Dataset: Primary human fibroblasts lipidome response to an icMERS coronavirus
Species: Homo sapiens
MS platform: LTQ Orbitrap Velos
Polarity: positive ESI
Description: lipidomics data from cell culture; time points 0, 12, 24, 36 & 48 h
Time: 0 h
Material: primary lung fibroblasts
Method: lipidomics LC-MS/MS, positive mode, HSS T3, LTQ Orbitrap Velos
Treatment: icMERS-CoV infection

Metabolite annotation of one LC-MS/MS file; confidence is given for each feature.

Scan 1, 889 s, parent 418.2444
strong (>30%): 418.2444 [precursor] 334.1873 [C16H24N5O3+]
medium (5-30%): 372.2516 317.1843 [C16H23N5O2+•] 315.1811 [C17H23N4O2+] 260.1140 [C12H14N5O2+] 400.2340 [C21H30N5O3+] 316.1772 [C16H22N5O2+]
weak (<5%): 288.1931 344.1727 233.1264 318.1953 149.0599 128.9539 273.1753 218.1603 133.0547
Annotation: Ion C21H32N5O4+, likely [M+H]+ of C21H31N5O4; structure open.

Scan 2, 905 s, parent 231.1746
strong (>30%): 231.1742 [precursor]
medium (5-30%): 175.1117 [C12H15O+] 135.0804 [C9H11O+] 189.1274 [C13H17O+] 109.1010 [C8H13+] 161.0961 [C11H13O+]
weak (<5%): 175.0155 147.0805 [C10H11O+] 149.0961 [C10H13O+] 153.0545 203.1429 [C14H19O+] 133.0647 [C9H9O+] 175.1476 [C13H19+] 203.1061 95.0853 [C7H11+] 107.0488 175.0763 161.1323
Annotation: Ion formula C16H23O+; adduct and structure open.

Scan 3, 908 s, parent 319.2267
strong (>30%): 319.2258 [precursor] 165.0910 [C10H13O2+] 261.1849 [C17H25O2+] 137.1325 [C10H17+] 197.1537 [C12H21O2+]
medium (5-30%): 111.1167 [C8H15+] 151.1481 [C11H19+] 301.2160 [C20H29O2+] 149.0962 [C10H13O+] 179.1430 [C12H19O+] 149.0598 [C9H9O2+] 121.1011 [C9H13+] 139.1116 [C9H15O+] 245.1486 169.1586 [C11H21O+] 135.0804 [C9H11O+] 95.0851 [C7H11+] 243.1742 [C17H23O+]
Annotation: Ion formula C20H31O3+; adduct and structure open.

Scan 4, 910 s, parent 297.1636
strong (>30%): 91.0539 [C7H7+] 205.1013 [C16H13+] 193.1013 [C15H13+] 219.1170 [C17H15+] 181.1013 [C14H13+]
medium (5-30%): 297.1640 [precursor] 129.0699 [C10H9+] 167.0856 [C13H11+]
weak (<5%): 141.0700 [C11H9+] 279.2318 105.0697 117.0698 251.2371 179.0857 191.0854 178.0777 115.0542 206.1089
Annotation: Ion formula C23H21+; adduct and structure open.

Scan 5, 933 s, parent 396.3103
strong (>30%): 207.1380 [C13H19O2+]
medium (5-30%): 128.9534 149.0595 [C9H9O2+] 273.0681 218.0612 261.3117 151.0225 225.9277
Annotation: Ion formula C23H42NO4+; adduct and structure open.

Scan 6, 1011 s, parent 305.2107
strong (>30%): 123.1168 [C9H15+] 305.2116 [precursor] 183.1379 [C11H19O2+] 127.0753 [C7H11O2+] 149.0597 [C9H9O2+] 165.1273 [C11H17O+]
medium (5-30%): 287.2008 [C19H27O2+] 99.0438 [C5H7O2+] 113.0594 [C6H9O2+] 147.1168 [C11H15+] 137.1324 [C10H17+] 121.1009 [C9H13+] 123.0805 [C8H11O+] 287.2374 165.0902 [C10H13O2+] 95.0856 [C7H11+] 91.0539 [C7H7+] 179.0706 [C10H11O3+]
Annotation: Ion formula C19H29O3+; adduct and structure open.

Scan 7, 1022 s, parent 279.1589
strong (>30%): 149.0232 [C8H5O3+] 261.2217 95.0850 [C7H11+] 109.1007 [C8H13+]
medium (5-30%): 151.1116 [C10H15O+] 135.1169 [C10H15+] 121.1013 [C9H13+] 153.0904 [C9H13O2+] 149.0967 [C10H13O+] 105.0693 [C8H9+] 137.1327 [C10H17+] 135.0805 [C9H11O+] 107.0851 [C8H11+] 167.1064 [C10H15O2+] 163.1479 [C12H19+] 243.2112 123.1164 [C9H15+] 209.1526 [C13H21O2+]
Annotation: Ion C16H23O4+, likely [M+H]+ of C16H22O4; structure open.
Possible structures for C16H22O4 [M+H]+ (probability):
- 17% Dibutyl phthalate, CCCCOC(=O)c1ccccc1C(=O)OCCCC
- 3% Octyl hydrogen phthalate, CCCCCCCCOC(=O)c1ccccc1C(=O)O
- 80% not listed

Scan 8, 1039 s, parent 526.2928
strong (>30%): 385.2737 [C25H37O3+] 133.0859
medium (5-30%): 354.2788 [C24H36NO+] 177.1133 181.0261 [C5H10O5P+] 159.1166 [C12H15+] 133.1010 [C10H13+] 131.0858 [C10H11+] 121.1008 [C9H13+] 93.0695 [C7H9+] 91.0536 [C7H7+] 327.2026 95.0861 [C7H11+]
weak (<5%): 273.9798 111.1170 [C8H15+] 145.1007 [C11H13+] 142.0264 [C2H9NO4P+] 256.3239
Annotation: Level 3: LPE 22:6 | C27H44NO7P | [M+H]+.

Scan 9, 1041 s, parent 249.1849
strong (>30%): 249.1850 [precursor]
medium (5-30%): 151.0754 [C9H11O2+] 165.0911 [C10H13O2+] 149.0962 [C10H13O+] 179.1068 [C11H15O2+] 231.1745 [C16H23O+] 135.0804 [C9H11O+] 175.1118 [C12H15O+] 161.0962 [C11H13O+]
weak (<5%): 109.1011 [C8H13+] 147.0805 [C10H11O+] 193.1225 [C12H17O2+] 132.1384 177.1278 [C12H17O+] 163.1117 [C11H15O+] 123.1169 [C9H15+] 189.1277 [C13H17O+] 205.1590 [C14H21O+]
Annotation: Ion C16H25O2+, likely [M+H]+ of C16H24O2; structure open.

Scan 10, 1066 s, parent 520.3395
strong (>30%): 184.0733 [C5H15NO4P+] 520.3395 [precursor] 104.1067 [C5H14NO+]
medium (5-30%): 502.3289 [C26H49NO6P+]
weak (<5%): 258.1100 337.2753 419.2344 363.1733
Annotation: Lipid: LPC 18:2 (C26H50NO7P, [M+H]+).

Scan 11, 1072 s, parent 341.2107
strong (>30%): 163.1117 [C11H15O+] 135.0804 [C9H11O+] 219.1379 [C14H19O2+]
medium (5-30%): 151.0752 [C9H11O2+] 341.2110 [precursor] 107.0489 [C7H7O+] 201.1273 [C14H17O+] 149.0961 [C10H13O+] 149.0597 [C9H9O2+]
weak (<5%): 175.1115 [C12H15O+] 173.0962 [C12H13O+] 128.9533 179.1065 138.1275 191.1066 139.0731 197.1143 323.2002
Annotation: Ion formula C22H29O3+; adduct and structure open.

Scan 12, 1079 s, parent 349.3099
strong (>30%): 349.3096 [precursor] 109.1010 [C8H13+] 123.1167 [C9H15+]
medium (5-30%): 151.1481 [C11H19+] 111.1166 [C8H15+] 137.1324 [C10H17+] 97.0645 [C6H9O+] 95.0853 [C7H11+] 97.1009 [C7H13+] 123.0804 [C8H11O+] 125.0960 [C8H13O+] 149.1324 [C11H17+] 165.1637 [C12H21+] 127.1120 [C8H15O+] 125.1323 [C9H17+] 191.1796 [C14H23+] 121.1010 [C9H13+] 235.2418 [C17H31+]
Annotation: Ion formula C23H41O2+; adduct and structure open.

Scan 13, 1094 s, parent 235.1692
strong (>30%): 235.1691 [precursor]
medium (5-30%): 151.0752 [C9H11O2+] 179.1066 [C11H15O2+] 128.9533 165.0909 [C10H13O2+]
weak (<5%): 217.1584 [C15H21O+] 179.1430 [C12H19O+] 207.1739 [C14H23O+] 161.0959 [C11H13O+] 189.1638 [C14H21+] 109.1009 [C8H13+] 123.1167 [C9H15+] 137.0596 [C8H9O2+] 123.0440 [C7H7O2+] 123.0804 [C8H11O+] 95.0850 [C7H11+] 118.1227 175.1474 [C13H19+]
Annotation: Ion C15H23O2+, likely [M+H]+ of C15H22O2; structure open.

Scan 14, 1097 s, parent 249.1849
strong (>30%): 249.1847 [precursor]
medium (5-30%): 175.1117 [C12H15O+] 165.0910 [C10H13O2+] 161.0961 [C11H13O+] 151.0753 [C9H11O2+] 135.0804 [C9H11O+] 147.0805 [C10H11O+]
weak (<5%): 109.1010 [C8H13+] 179.1068 [C11H15O2+] 231.1744 [C16H23O+] 132.1383 149.0959 [C10H13O+] 137.0600 [C8H9O2+] 133.0647 [C9H9O+] 193.1214 [C12H17O2+] 123.1166 [C9H15+] 177.1280 [C12H17O+] 118.1225
Annotation: Ion C16H25O2+, likely [M+H]+ of C16H24O2; structure open.

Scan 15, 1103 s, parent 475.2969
strong (>30%): 307.1092 [C16H20O4P+] 363.1713 [C20H28O4P+] 251.0466 [C12H12O4P+]
medium (5-30%): 419.2346 [C24H36O4P+] 239.1638 362.2658 128.9534
weak (<5%): 457.3300 282.1215 155.9403 467.1310 140.0590 446.7819 331.3015 120.1275
Annotation: Ion C28H44O4P+, likely [M+H]+ of C28H43O4P; structure open.
Possible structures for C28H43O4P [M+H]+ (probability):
- 35% bis(2,4-ditert-butylphenyl) hydrogen phosphate, CC(C)(C)c1ccc(OP(=O)(O)Oc2ccc(C(C)(C)C)cc2C(C)(C)C)c(C(C)(C)C)c1
- 65% not listed

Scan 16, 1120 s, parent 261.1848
strong (>30%): 261.1847 [precursor] 149.0598 [C9H9O2+]
medium (5-30%): 191.1067 [C12H15O2+] 177.0909 [C11H13O2+] 205.1224 [C13H17O2+] 243.1744 [C17H23O+] 151.0753 [C9H11O2+] 135.0803 [C9H11O+]
weak (<5%): 149.0962 [C10H13O+] 203.1432 [C14H19O+] 163.1119 [C11H15O+] 187.1120 [C13H15O+] 175.1121 [C12H15O+] 121.1013 [C9H13+] 173.0964 [C12H13O+] 177.1634 [C13H21+] 201.1275 [C14H17O+] 139.1113 [C9H15O+]
Annotation: Ion C17H25O2+, likely [M+H]+ of C17H24O2; structure open.

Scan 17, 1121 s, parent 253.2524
strong (>30%): 253.2523 [precursor]
medium (5-30%): 109.1009 [C8H13+] 123.1168 [C9H15+] 95.0852 [C7H11+] 137.1323 [C10H17+] 165.1637 [C12H21+] 151.1481 [C11H19+] 235.2047 207.2104 [C15H27+] 97.1009 [C7H13+] 111.1168 [C8H15+]
weak (<5%): 127.1118 [C8H15O+] 99.0802 [C6H11O+] 217.1958 151.1116 127.0756 179.1796 [C13H23+] 235.2421 [C17H31+]
Annotation: Ion formula C17H33O+; adduct and structure open.

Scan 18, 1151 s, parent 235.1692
strong (>30%): 235.1693 [precursor]
medium (5-30%): 179.1066 [C11H15O2+] 165.0910 [C10H13O2+] 151.0753 [C9H11O2+] 217.1587 [C15H21O+] 207.1743 [C14H23O+] 137.0597 [C8H9O2+]
weak (<5%): 193.1223 [C12H17O2+] 175.1118 [C12H15O+] 123.0439 [C7H7O2+] 189.1638 [C14H21+] 161.0961 [C11H13O+] 97.1009 [C7H13+] 128.9535 147.0804 [C10H11O+] 193.1587 [C13H21O+] 151.1117 [C10H15O+] 111.1167 [C8H15+]
Annotation: Ion C15H23O2+, likely [M+H]+ of C15H22O2; structure open.

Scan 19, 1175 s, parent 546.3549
strong (>30%): 184.0734 [C5H15NO4P+] 104.1068 [C5H14NO+]
medium (5-30%): 546.3568 [precursor] 528.3452 [C28H51NO6P+]
weak (<5%): 258.1099 363.2916 125.0001
Annotation: [M+H]+ of LPC 20:3, C28H52NO7P (rule-based lipid annotation).

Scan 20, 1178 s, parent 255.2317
strong (>30%): 255.2319 [precursor]
medium (5-30%): 237.2212 [C16H29O+] 97.1009 [C7H13+] 95.0853 [C7H11+] 219.2109 [C16H27+] 111.1167 [C8H15+] 109.1008 [C8H13+] 135.1169 [C10H15+]
weak (<5%): 195.1375 149.1323 163.1485 121.1012 [C9H13+] 107.0850 [C8H11+] 123.1163 [C9H15+] 153.1272 [C10H17O+] 125.1327 [C9H17+] 227.1089 125.0966 [C8H13O+]
Annotation: Ion formula C16H31O2+; adduct and structure open.

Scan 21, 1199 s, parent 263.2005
strong (>30%): 263.2006 [precursor]
medium (5-30%): 165.0912 [C10H13O2+] 175.1119 [C12H15O+] 151.0755 [C9H11O2+] 135.0805 [C9H11O+] 132.1384 179.1068 [C11H15O2+] 245.1902 [C17H25O+]
weak (<5%): 189.1277 [C13H17O+] 149.0962 [C10H13O+] 123.1169 [C9H15+] 97.1010 [C7H13+] 147.0805 [C10H11O+] 161.0964 [C11H13O+] 245.2269 203.1437 [C14H19O+] 163.1116 [C11H15O+] 177.1279 [C12H17O+]
Annotation: Ion formula C17H27O2+; adduct and structure open.

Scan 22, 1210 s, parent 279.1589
strong (>30%): 149.0235 [C8H5O3+] 261.2214 151.1120 [C10H15O+]
medium (5-30%): 95.0855 [C7H11+] 195.1380 [C12H19O2+] 109.1014 [C8H13+] 181.1225 [C11H17O2+] 233.2257 137.1326 [C10H17+] 123.1166 [C9H15+] 153.0907 [C9H13O2+] 223.1696 [C14H23O2+] 135.1168 [C10H15+] 121.1017 [C9H13+] 163.1498 205.1570 209.1542 [C13H21O2+] 167.1065 [C10H15O2+]
Annotation: Ion C16H23O4+, likely [M+H]+ of C16H22O4; structure open.
Possible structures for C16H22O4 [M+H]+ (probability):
- 17% Dibutyl phthalate, CCCCOC(=O)c1ccccc1C(=O)OCCCC
- 9% Octyl hydrogen phthalate, CCCCCCCCOC(=O)c1ccccc1C(=O)O
- 8% Diisobutyl phthalate, CC(C)COC(=O)c1ccccc1C(=O)OCC(C)C
- 8% MEHP, CCCCC(CC)COC(=O)c1ccccc1C(=O)O
- 58% not listed

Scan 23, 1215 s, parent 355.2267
strong (>30%): 355.2265 [precursor] 149.0598 [C9H9O2+] 233.1536 [C15H21O2+] 135.0804 [C9H11O+] 299.1640 [C19H23O3+]
medium (5-30%): 285.0090 163.1120 [C11H15O+] 163.0754 [C10H11O2+]
weak (<5%): 149.0960 [C10H13O+] 177.0910 [C11H13O2+] 107.0491 [C7H7O+] 161.0961 [C11H13O+] 151.0755 [C9H11O2+] 215.1430 [C15H19O+] 327.1963 [C21H27O3+] 189.1276 [C13H17O+] 135.0438 121.0284
Annotation: Ion formula C23H31O3+; adduct and structure open.

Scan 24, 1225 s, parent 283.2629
strong (>30%): 283.2631 [precursor]
medium (5-30%): 95.0852 [C7H11+] 109.1010 [C8H13+] 265.2525 [C18H33O+] 247.2424 [C18H31+] 123.1167 [C9H15+] 137.1323 [C10H17+] 111.1166 [C8H15+] 97.1008 [C7H13+] 135.1170 [C10H15+] 149.1326 [C11H17+] 151.1482 [C11H19+] 163.1477 121.1011 [C9H13+]
weak (<5%): 165.1634 [C12H21+] 129.0909 [C7H13O2+] 205.1020 191.1788
Annotation: Ion C18H35O2+, likely [M+H]+ of C18H34O2; structure open.

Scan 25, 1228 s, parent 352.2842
strong (>30%): 163.1118 [C11H15O+] 335.2938 128.1435 [C8H18N+] 194.1151 109.1014 [C8H13+]
medium (5-30%): 95.0852 [C7H11+] 270.2425 [C16H32NO2+] 156.1736 334.3102 317.2870 123.1161 [C9H15+] 149.1320 [C11H17+] 177.0909 [C11H13O2+] 135.1159 [C10H15+] 135.0817 192.0178 176.0347 334.2754
Annotation: Ion formula C21H38NO3+; adduct and structure open.

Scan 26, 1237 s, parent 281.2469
strong (>30%): 281.2473 [precursor]
medium (5-30%): 263.2366 [C18H31O+] 109.1012 [C8H13+] 123.1166 [C9H15+] 95.0852 [C7H11+] 97.1009 [C7H13+]
weak (<5%): 151.1476 [C11H19+] 245.2274 137.1326 [C10H17+] 111.1164 [C8H15+] 113.0598 [C6H9O2+] 205.1942 [C15H25+] 223.2052 [C15H27O+] 121.1011 [C9H13+] 111.0809 [C7H11O+] 165.1641 [C12H21+] 135.1174 [C10H15+] 137.0953 [C9H13O+]
Annotation: Ion formula C18H33O2+; adduct and structure open.

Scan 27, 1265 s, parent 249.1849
strong (>30%): 249.1849 [precursor]
medium (5-30%): 135.0804 [C9H11O+] 175.1118 [C12H15O+] 193.1223 [C12H17O2+] 151.0754 [C9H11O2+] 231.1744 [C16H23O+] 149.0961 [C10H13O+] 179.1067 [C11H15O2+] 109.1010 [C8H13+]
weak (<5%): 165.0910 [C10H13O2+] 163.1118 [C11H15O+] 147.0804 [C10H11O+] 132.1384 161.0962 [C11H13O+] 189.1274 [C13H17O+] 177.1275 [C12H17O+] 179.1426 [C12H19O+] 191.1429 [C13H19O+]
Annotation: Ion C16H25O2+, likely [M+H]+ of C16H24O2; structure open.

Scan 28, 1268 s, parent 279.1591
strong (>30%): 149.0232 [C8H5O3+] 123.1166 [C9H15+] 261.2214
medium (5-30%): 95.0854 [C7H11+] 109.1012 [C8H13+] 121.1014 [C9H13+] 177.1643 [C13H21+] 149.1327 [C11H17+] 195.1373 [C12H19O2+] 125.1326 [C9H17+] 135.1168 [C10H15+] 153.0917 [C9H13O2+] 107.0854 [C8H11+] 153.1276 [C10H17O+] 123.0806 [C8H11O+] 167.1072 [C10H15O2+] 97.1010 [C7H13+] 255.7442
Annotation: Ion C16H23O4+, likely [M+H]+ of C16H22O4; structure open.
Possible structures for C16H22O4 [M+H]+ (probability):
- 30% Dibutyl phthalate, CCCCOC(=O)c1ccccc1C(=O)OCCCC
- 5% Diisobutyl phthalate, CC(C)COC(=O)c1ccccc1C(=O)OCC(C)C
- 65% not listed

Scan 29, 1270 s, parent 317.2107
strong (>30%): 317.2112 [precursor]
medium (5-30%): 191.1067 [C12H15O2+] 149.0598 [C9H9O2+] 135.0804 [C9H11O+]
weak (<5%): 289.2158 [C19H29O2+] 163.0752 [C10H11O2+] 177.0914 [C11H13O2+] 173.0959 [C12H13O+] 261.1852 [C17H25O2+] 187.1117 [C13H15O+] 299.2372 109.1012 [C8H13+] 205.1234 95.0849 [C7H11+] 135.1170 [C10H15+] 175.1113 [C12H15O+] 233.1180 [C14H17O3+] 177.1644 [C13H21+]
Annotation: Ion formula C20H29O3+; adduct and structure open.
